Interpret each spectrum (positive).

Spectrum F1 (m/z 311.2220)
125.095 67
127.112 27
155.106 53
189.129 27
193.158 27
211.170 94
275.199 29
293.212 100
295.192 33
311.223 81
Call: Peaks explained: 295.192 C17H27O4+, 293.212 C18H29O3+, 275.199 C18H27O2+, 211.170 C13H23O2+, 155.106 C9H15O2+, 125.095 C8H13O+. The ion is C18H31O4+. Estimated probability 0.95. tR 244 s.

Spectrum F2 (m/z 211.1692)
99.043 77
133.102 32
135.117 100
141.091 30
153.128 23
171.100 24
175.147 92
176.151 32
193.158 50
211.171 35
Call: The ion is C13H23O2+. Estimated probability 0.98. tR 248 s.

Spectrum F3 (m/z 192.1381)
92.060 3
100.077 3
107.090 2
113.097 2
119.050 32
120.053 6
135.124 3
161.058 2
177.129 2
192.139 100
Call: The ion is C12H18NO+. Estimated probability 1.00. tR 265 s.

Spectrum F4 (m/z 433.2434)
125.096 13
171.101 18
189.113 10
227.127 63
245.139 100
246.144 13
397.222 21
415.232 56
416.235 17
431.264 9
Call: Best ion formula, uncertain: C21H37O9+. tR 270 s.

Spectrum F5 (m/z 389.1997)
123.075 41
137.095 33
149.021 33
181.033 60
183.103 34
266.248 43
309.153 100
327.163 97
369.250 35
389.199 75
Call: No annotation. tR 287 s.

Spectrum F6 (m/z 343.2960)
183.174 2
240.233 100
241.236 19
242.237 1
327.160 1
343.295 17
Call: The ion is C19H39N2O3+. Likely class: Carboxylic acids and derivatives. Estimated probability 1.00. tR 293 s.

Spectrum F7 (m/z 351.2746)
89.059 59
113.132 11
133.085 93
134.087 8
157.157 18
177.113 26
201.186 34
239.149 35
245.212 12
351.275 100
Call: Ion C18H39O6+, likely [M+H]+ of C18H38O6; structure open. Likely class: Organooxygen compounds. Estimated probability 0.99. tR 326 s.
Possible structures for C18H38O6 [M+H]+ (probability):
  27% 3,6,9,12,15-Pentaoxatricosan-1-ol, CCCCCCCCOCCOCCOCCOCCOCCO
  73% something else

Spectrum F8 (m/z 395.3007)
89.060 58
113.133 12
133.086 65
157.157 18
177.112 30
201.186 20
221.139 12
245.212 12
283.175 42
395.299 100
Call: Fragment formulas: 283.175 C12H27O7+, 133.086 C6H13O3+, 89.060 C4H9O2+. Ion C20H43O7+, likely [M+H]+ of C20H42O7; structure open. Estimated probability 0.96. tR 330 s.
Possible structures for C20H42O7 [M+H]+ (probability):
  27% CCCCCCCCOCCOCCOCCOCCOCCOCCO
  73% something else

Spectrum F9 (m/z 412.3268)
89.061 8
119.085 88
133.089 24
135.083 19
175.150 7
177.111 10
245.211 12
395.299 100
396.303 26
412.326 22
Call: The ion is C20H46NO7+. Estimated probability 0.98. tR 331 s.

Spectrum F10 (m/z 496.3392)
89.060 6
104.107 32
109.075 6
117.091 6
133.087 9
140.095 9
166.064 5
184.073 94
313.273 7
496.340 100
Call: LPC 16:0, C24H50NO7P, [M+H]+; lysophosphatidylcholine by its class-specific fragments. Branching and the place of the chain on the backbone are not determined. tR 367 s.

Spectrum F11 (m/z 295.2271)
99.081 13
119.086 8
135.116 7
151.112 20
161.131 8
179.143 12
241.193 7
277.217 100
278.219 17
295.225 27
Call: Ion C18H31O3+, likely [M+H]+ of C18H30O3; structure open. Estimated probability 0.88. tR 384 s.

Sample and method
Listed for the study as a whole: Homo sapiens, environmental samples
Acquired on: maXis
Preparation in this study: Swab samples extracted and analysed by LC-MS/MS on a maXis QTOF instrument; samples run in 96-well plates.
Material: house wall surface
Dataset: Amazon skin and environmental samples
Tags: Amazon, skin, environment
Accession: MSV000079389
